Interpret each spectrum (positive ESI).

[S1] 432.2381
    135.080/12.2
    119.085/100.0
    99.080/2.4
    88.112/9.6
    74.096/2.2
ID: The ion is C24H34NO6+. tR 106 s. CE 30.
Peaks:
- 88.112: C5H14N+
- 119.085: C9H11+
- 135.080: C9H11O+

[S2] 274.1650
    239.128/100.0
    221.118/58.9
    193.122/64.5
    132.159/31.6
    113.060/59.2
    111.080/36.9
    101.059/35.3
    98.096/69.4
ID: The ion is C13H24NO5+. tR 116 s. CE 30.
Peaks:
- 101.059: C5H9O2+
- 111.080: C7H11O+
- 113.060: C6H9O2+
- 193.122: C12H17O2+ (loss of CH7NO3)
- 221.118: C13H17O3+ (loss of 2 H2O + NH3)
- 239.128: C13H19O4+ (loss of H2O + NH3)

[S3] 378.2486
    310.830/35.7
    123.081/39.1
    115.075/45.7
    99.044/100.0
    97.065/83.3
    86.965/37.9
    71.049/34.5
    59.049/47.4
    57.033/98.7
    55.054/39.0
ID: The ion is C18H36NO7+. tR 98 s. CE 30.
Peaks:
- 55.054: C4H7+
- 57.033: C3H5O+
- 59.049: C3H7O+
- 71.049: C4H7O+
- 97.065: C6H9O+
- 99.044: C5H7O2+
- 115.075: C6H11O2+
- 123.081: C8H11O+

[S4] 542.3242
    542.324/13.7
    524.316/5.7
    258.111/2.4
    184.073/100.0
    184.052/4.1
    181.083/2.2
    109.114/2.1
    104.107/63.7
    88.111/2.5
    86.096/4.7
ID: Level 3: LPC 20:5 | C28H48NO7P | [M+H]+. tR 117 s. CE 30.
Peaks:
- 86.096: C5H12N+
- 104.107: C5H14NO+
- 184.073: C5H15NO4P+
- 542.324: C28H49NO7P+ precursor

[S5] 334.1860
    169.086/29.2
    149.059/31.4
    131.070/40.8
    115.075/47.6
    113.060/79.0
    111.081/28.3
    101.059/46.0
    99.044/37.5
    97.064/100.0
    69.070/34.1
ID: The ion is C15H28NO7+. tR 93 s. CE 30.
Peaks:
- 69.070: C5H9+
- 97.064: C6H9O+
- 99.044: C5H7O2+
- 101.059: C5H9O2+
- 111.081: C7H11O+
- 113.060: C6H9O2+
- 115.075: C6H11O2+
- 131.070: C6H11O3+
- 149.059: C9H9O2+
- 169.086: C9H13O3+

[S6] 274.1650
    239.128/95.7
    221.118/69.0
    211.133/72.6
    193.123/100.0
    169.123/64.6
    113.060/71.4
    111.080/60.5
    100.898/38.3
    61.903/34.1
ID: C13H24NO5+; most likely C13H20O5 as [M+NH4]+. No structure assigned. tR 97 s. CE 30.
Peaks:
- 111.080: C7H11O+
- 113.060: C6H9O2+
- 169.123: C10H17O2+
- 193.123: C12H17O2+ (loss of CH7NO3)
- 211.133: C12H19O3+ (loss of CH5NO2)
- 239.128: C13H19O4+ (loss of H2O + NH3)

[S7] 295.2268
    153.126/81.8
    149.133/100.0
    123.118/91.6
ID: The ion is C18H31O3+. tR 111 s. CE 30.
Peaks:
- 123.118: C9H15+
- 149.133: C11H17+
- 153.126: C10H17O+

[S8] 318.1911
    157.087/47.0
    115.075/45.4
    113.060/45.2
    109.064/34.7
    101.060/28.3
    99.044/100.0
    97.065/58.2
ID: C15H28NO6+; most likely C15H24O6 as [M+NH4]+. No structure assigned. tR 105 s. CE 30.
Peaks:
- 97.065: C6H9O+
- 99.044: C5H7O2+
- 101.060: C5H9O2+
- 109.064: C7H9O+
- 113.060: C6H9O2+
- 115.075: C6H11O2+
- 157.087: C8H13O3+

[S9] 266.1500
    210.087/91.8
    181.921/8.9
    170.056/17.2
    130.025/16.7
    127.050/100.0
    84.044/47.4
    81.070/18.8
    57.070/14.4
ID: C13H20N3O3+; most likely C13H19N3O3 as [M+H]+. No structure assigned. tR 93 s. CE 30.
Structure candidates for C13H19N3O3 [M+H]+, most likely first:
- C=CCn1c(=O)n(CC=C)c(=O)n(C(C)(C)C)c1=O (in silico), p=0.10
- 1-butyl-3,5-bis(prop-2-enyl)-1,3,5-triazinane-2,4,6-trione, C=CCn1c(=O)n(CC=C)c(=O)n(CCCC)c1=O, p=0.04
- other, p=0.86
Peaks:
- 57.070: C4H9+
- 81.070: C6H9+
- 84.044: C4H6NO+
- 127.050: C5H7N2O2+
- 130.025: C3H4N3O3+
- 170.056: C6H8N3O3+ (loss of C7H12)
- 210.087: C9H12N3O3+ (loss of C4H8)

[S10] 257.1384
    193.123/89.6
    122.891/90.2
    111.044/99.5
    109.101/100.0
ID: The ion is C13H21O5+. Another ion of the same compound would help confirm this. tR 113 s. CE 30.
Peaks:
- 109.101: C8H13+
- 111.044: C6H7O2+

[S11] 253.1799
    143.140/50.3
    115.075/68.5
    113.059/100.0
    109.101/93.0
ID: The ion is C15H25O3+. tR 111 s. CE 30.
Peaks:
- 109.101: C8H13+
- 113.059: C6H9O2+
- 115.075: C6H11O2+

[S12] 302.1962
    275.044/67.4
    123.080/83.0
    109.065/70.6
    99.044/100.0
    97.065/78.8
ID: The ion is C15H28NO5+. tR 96 s. CE 30.
Peaks:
- 97.065: C6H9O+
- 99.044: C5H7O2+
- 109.065: C7H9O+
- 123.080: C8H11O+

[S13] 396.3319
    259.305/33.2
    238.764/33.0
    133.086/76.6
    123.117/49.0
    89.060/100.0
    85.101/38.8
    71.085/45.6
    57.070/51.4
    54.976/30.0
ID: C20H46NO6+; most likely C20H42O6 as [M+NH4]+. No structure assigned. Likely class: Organooxygen compounds. tR 114 s. CE 30.
Structure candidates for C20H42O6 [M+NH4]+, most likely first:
- 2-[2-[2-[2-(2-decoxyethoxy)ethoxy]ethoxy]ethoxy]ethanol, CCCCCCCCCCOCCOCCOCCOCCOCCO, p=0.49
- CCCCCCC(C)CCOCCOCCOCCOCCOCCO, p=0.04
- CCCCC(C)CCCCOCCOCCOCCOCCOCCO, p=0.03
- other, p=0.44
Peaks:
- 57.070: C4H9+
- 71.085: C5H11+
- 85.101: C6H13+
- 89.060: C4H9O2+
- 123.117: C9H15+
- 133.086: C6H13O3+

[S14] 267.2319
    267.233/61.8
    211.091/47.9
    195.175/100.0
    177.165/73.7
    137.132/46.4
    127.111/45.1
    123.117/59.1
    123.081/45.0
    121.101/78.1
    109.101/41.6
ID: The ion is C17H31O2+. tR 102 s. CE 30.
Peaks:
- 109.101: C8H13+
- 121.101: C9H13+
- 123.081: C8H11O+
- 123.117: C9H15+
- 127.111: C8H15O+
- 137.132: C10H17+
- 195.175: C13H23O+ (loss of C4H8O)
- 267.233: C17H31O2+ precursor

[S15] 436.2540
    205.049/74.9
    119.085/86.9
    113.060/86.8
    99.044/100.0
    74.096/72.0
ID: Precursor ion composition C20H38NO9+; no structure assigned. tR 93 s. CE 30.
Peaks:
- 99.044: C5H7O2+
- 113.060: C6H9O2+
- 119.085: C9H11+
- 205.049: C11H9O4+

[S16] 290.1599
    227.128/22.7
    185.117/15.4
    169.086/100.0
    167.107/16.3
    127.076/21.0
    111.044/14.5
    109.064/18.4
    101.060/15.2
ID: C13H24NO6+; most likely C13H20O6 as [M+NH4]+. No structure assigned. tR 115 s. CE 30.
Structure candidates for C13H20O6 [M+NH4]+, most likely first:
- 6,8-dioxotridecanedioic acid, O=C(O)CCCCC(=O)CC(=O)CCCCC(=O)O, p=0.05
- CCC1CC(=O)OC(C)CC(=O)OC(C)CC(=O)O1, p=0.03
- CC(C)(CC(=O)CC(=O)CC(C)(C)C(=O)O)C(=O)O (in silico), p=0.03
- other, p=0.89
Peaks:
- 101.060: C5H9O2+
- 109.064: C7H9O+
- 111.044: C6H7O2+
- 127.076: C7H11O2+
- 167.107: C10H15O2+
- 169.086: C9H13O3+
- 185.117: C10H17O3+
- 227.128: C12H19O4+ (loss of CH5NO2)

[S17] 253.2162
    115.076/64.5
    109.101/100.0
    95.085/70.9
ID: The ion is C16H29O2+. tR 113 s. CE 30.
Peaks:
- 95.085: C7H11+
- 109.101: C8H13+
- 115.076: C6H11O2+

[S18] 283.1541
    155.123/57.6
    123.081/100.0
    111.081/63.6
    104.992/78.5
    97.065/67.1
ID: The ion is C15H23O5+. tR 106 s. CE 30.
Peaks:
- 97.065: C6H9O+
- 111.081: C7H11O+
- 123.081: C8H11O+

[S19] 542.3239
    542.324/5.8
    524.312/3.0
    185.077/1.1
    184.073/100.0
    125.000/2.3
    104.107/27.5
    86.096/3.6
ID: LPC 20:5, C28H48NO7P, [M+H]+; lysophosphatidylcholine by its class-specific fragments. The chain is known only by its carbons and double bonds. tR 105 s. CE 30.
Peaks:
- 104.107: C5H14NO+
- 184.073: C5H15NO4P+
- 542.324: C28H49NO7P+ precursor

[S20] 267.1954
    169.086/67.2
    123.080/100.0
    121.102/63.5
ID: The ion is C16H27O3+. tR 95 s. CE 30.
Peaks:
- 121.102: C9H13+
- 123.080: C8H11O+
- 169.086: C9H13O3+ (loss of C7H14)

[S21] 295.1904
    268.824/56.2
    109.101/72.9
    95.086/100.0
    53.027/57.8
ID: The ion is C17H27O4+. tR 114 s. CE 30.
Structure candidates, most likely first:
- CCOC(=O)C(=CCC1CC=C(C)C1(C)C)C(=O)OCC as [M+H]+, p=0.18
- COC1C=C(C)C(C)(CCC2=CC(OC)OC2=O)C(C)C1 as [M+H]+, p=0.03
- Methynolide, CCC1OC(=O)C(C)C(O)C(C)CC(C)C(=O)C=CC1(C)O as [M+H-H2O]+, p=0.03
- other, p=0.76
Peaks:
- 95.086: C7H11+
- 109.101: C8H13+

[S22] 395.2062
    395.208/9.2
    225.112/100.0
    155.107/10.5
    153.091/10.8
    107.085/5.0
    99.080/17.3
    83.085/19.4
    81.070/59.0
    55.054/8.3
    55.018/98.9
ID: Tentative composition C21H31O7+. tR 93 s. CE 30.
Peaks:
- 55.018: C3H3O+
- 55.054: C4H7+
- 81.070: C6H9+
- 83.085: C6H11+
- 99.080: C6H11O+
- 107.085: C8H11+
- 153.091: C9H13O2+
- 155.107: C9H15O2+
- 225.112: C12H17O4+
- 395.208: C21H31O7+ precursor

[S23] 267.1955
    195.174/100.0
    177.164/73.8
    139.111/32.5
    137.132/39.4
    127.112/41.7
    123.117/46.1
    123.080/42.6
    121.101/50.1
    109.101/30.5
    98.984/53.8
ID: The ion is C16H27O3+. tR 106 s. CE 30.
Peaks:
- 109.101: C8H13+
- 121.101: C9H13+
- 123.080: C8H11O+
- 123.117: C9H15+
- 127.112: C8H15O+
- 137.132: C10H17+
- 139.111: C9H15O+
- 177.164: C13H21+ (loss of C3H6O3)
- 195.174: C13H23O+ (loss of C3H4O2)

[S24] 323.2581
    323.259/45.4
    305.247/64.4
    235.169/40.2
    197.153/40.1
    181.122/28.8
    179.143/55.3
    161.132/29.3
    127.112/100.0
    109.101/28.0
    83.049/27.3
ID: The ion is C20H35O3+. tR 106 s. CE 30.
Peaks:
- 83.049: C5H7O+
- 109.101: C8H13+
- 127.112: C8H15O+
- 161.132: C12H17+
- 179.143: C12H19O+
- 181.122: C11H17O2+
- 197.153: C12H21O2+
- 235.169: C15H23O2+ (loss of C5H12O)
- 305.247: C20H33O2+ (loss of H2O)
- 323.259: C20H35O3+ precursor

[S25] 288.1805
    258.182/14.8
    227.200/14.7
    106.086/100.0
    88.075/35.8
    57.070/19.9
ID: The ion is C14H26NO5+. tR 93 s. CE 30.
Peaks:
- 57.070: C4H9+
- 88.075: C4H10NO+
- 106.086: C4H12NO2+

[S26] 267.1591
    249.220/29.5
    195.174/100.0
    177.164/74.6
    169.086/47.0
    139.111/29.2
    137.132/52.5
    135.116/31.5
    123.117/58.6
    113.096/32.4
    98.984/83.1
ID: The ion is C15H23O4+. tR 107 s. CE 30.
Peaks:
- 113.096: C7H13O+
- 123.117: C9H15+
- 135.116: C10H15+
- 137.132: C10H17+
- 139.111: C9H15O+
- 169.086: C9H13O3+ (loss of C6H10O)
- 177.164: C13H21+ (loss of C2H2O4)
- 195.174: C13H23O+ (loss of C2O3)

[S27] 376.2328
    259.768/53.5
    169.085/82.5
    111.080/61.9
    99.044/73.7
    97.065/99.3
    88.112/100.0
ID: Tentative composition C18H34NO7+. tR 102 s. CE 30.
Peaks:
- 88.112: C5H14N+
- 97.065: C6H9O+
- 99.044: C5H7O2+
- 111.080: C7H11O+
- 169.085: C9H13O3+

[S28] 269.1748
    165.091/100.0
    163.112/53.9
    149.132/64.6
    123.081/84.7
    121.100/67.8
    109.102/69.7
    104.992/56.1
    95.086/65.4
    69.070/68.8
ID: C15H25O4+; most likely C15H24O4 as [M+H]+. No structure assigned. tR 109 s. CE 30.
Structure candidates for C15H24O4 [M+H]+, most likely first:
- Sterostrein S, CC1=C(CCO)C(C)(O)C2CC(C)(C)C(O)C2C1=O, p=0.28
- Deoxydihydro-artemisinin, CC1CCC2C(C)C(O)OC3OC4(C)CCC1C32O4, p=0.04
- CC1CCC2C(C)COC3OC4(C)CCC1C32OO4, p=0.04
- CC(C)C1CCC2(C)CC3OOC12C=CC3(C)OO, p=0.04
- CC1CCCC2(C)CC3OOC12C=C3C(C)(C)OO, p=0.04
- other, p=0.56
Peaks:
- 69.070: C5H9+
- 95.086: C7H11+
- 109.102: C8H13+
- 121.100: C9H13+
- 123.081: C8H11O+
- 149.132: C11H17+
- 163.112: C11H15O+
- 165.091: C10H13O2+

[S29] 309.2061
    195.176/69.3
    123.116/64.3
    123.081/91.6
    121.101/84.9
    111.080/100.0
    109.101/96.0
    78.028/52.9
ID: The ion is C18H29O4+. tR 98 s. CE 30.
Peaks:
- 109.101: C8H13+
- 111.080: C7H11O+
- 121.101: C9H13+
- 123.081: C8H11O+
- 123.116: C9H15+

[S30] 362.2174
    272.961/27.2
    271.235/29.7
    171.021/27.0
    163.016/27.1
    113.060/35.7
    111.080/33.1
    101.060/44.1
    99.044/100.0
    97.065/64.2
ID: The ion is C17H32NO7+. tR 103 s. CE 30.
Structure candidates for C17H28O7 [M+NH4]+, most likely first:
- [6-oxo-6-(2-prop-2-enoyloxyethoxy)hexyl] 6-hydroxyhexanoate, C=CC(=O)OCCOC(=O)CCCCCOC(=O)CCCCCO, p=0.11
- C=CC(=O)OCCCOC(C1COC(C)(C)O1)C1COC(C)(C)O1, p=0.04
- other, p=0.85
Peaks:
- 97.065: C6H9O+
- 99.044: C5H7O2+
- 101.060: C5H9O2+
- 111.080: C7H11O+
- 113.060: C6H9O2+

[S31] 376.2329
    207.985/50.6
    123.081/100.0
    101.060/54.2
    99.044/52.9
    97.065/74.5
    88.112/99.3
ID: Tentative composition C18H34NO7+. tR 108 s. CE 30.
Peaks:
- 88.112: C5H14N+
- 97.065: C6H9O+
- 99.044: C5H7O2+
- 101.060: C5H9O2+
- 123.081: C8H11O+

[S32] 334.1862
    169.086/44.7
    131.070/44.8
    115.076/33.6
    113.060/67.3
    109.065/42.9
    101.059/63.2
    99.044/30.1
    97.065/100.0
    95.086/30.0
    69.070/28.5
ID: The ion is C15H28NO7+. tR 99 s. CE 30.
Peaks:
- 69.070: C5H9+
- 95.086: C7H11+
- 97.065: C6H9O+
- 99.044: C5H7O2+
- 101.059: C5H9O2+
- 109.065: C7H9O+
- 113.060: C6H9O2+
- 115.076: C6H11O2+
- 131.070: C6H11O3+
- 169.086: C9H13O3+

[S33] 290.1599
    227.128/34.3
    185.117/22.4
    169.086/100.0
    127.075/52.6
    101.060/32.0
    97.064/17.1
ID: C13H24NO6+; most likely C13H20O6 as [M+NH4]+. No structure assigned. tR 109 s. CE 30.
Peaks:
- 97.064: C6H9O+
- 101.060: C5H9O2+
- 127.075: C7H11O2+
- 169.086: C9H13O3+
- 185.117: C10H17O3+
- 227.128: C12H19O4+ (loss of CH5NO2)

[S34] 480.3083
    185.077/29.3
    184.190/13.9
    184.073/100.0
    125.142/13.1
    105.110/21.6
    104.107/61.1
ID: Fragments are those of a lysophosphatidylcholine. Mass fits LPC 15:1, C23H46NO7P, as [M+H]+. The chain is known only by its carbons and double bonds. tR 113 s. CE 30.
Peaks:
- 104.107: C5H14NO+
- 184.073: C5H15NO4P+

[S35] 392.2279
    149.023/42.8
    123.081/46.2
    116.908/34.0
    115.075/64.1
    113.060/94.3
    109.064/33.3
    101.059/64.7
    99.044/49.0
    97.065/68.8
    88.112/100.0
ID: Tentative composition C18H34NO8+. tR 111 s. CE 30.
Peaks:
- 88.112: C5H14N+
- 97.065: C6H9O+
- 99.044: C5H7O2+
- 101.059: C5H9O2+
- 109.064: C7H9O+
- 113.060: C6H9O2+
- 115.075: C6H11O2+
- 123.081: C8H11O+
- 149.023: C8H5O3+

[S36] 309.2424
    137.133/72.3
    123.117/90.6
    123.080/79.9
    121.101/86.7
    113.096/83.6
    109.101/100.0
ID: The ion is C19H33O3+. tR 94 s. CE 30.
Peaks:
- 109.101: C8H13+
- 113.096: C7H13O+
- 121.101: C9H13+
- 123.080: C8H11O+
- 123.117: C9H15+
- 137.133: C10H17+

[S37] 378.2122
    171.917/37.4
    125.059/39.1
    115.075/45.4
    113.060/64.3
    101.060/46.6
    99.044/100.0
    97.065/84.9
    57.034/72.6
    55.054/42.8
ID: C17H32NO8+; most likely C17H28O8 as [M+NH4]+. No structure assigned. tR 111 s. CE 30.
Structure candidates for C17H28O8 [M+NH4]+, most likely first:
- C(OCC(COCC1CO1)(COCC1CO1)COCC1CO1)C1CO1, p=0.29
- CCC(=O)OCC(COC(=O)CC)(COC(=O)CC)COC(=O)CC, p=0.05
- other, p=0.66
Peaks:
- 55.054: C4H7+
- 57.034: C3H5O+
- 97.065: C6H9O+
- 99.044: C5H7O2+
- 101.060: C5H9O2+
- 113.060: C6H9O2+
- 115.075: C6H11O2+
- 125.059: C7H9O2+

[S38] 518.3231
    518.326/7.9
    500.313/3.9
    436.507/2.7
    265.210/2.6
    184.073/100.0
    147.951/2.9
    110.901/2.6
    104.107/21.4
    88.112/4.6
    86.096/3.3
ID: LPC 18:3, C26H48NO7P, [M+H]+; lysophosphatidylcholine by its class-specific fragments. Double-bond position and branching are not determined. tR 112 s. CE 30.
Peaks:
- 88.112: C5H14N+
- 104.107: C5H14NO+
- 184.073: C5H15NO4P+
- 518.326: C26H49NO7P+ precursor

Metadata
Organism: Caenorhabditis elegans
Instrument: Thermo Orbitrap ID-X Tribrid
Study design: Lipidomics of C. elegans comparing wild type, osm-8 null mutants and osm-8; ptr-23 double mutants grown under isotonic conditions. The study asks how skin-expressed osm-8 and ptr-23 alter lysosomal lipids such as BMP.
Run details: method: positive mode lipidomics, C18; genotype: osm-8(dr170) mutant; material: whole worms (day 1 adults); medium: NGM plates with OP50, 51 mM NaCl; time: day 1 adult
Project: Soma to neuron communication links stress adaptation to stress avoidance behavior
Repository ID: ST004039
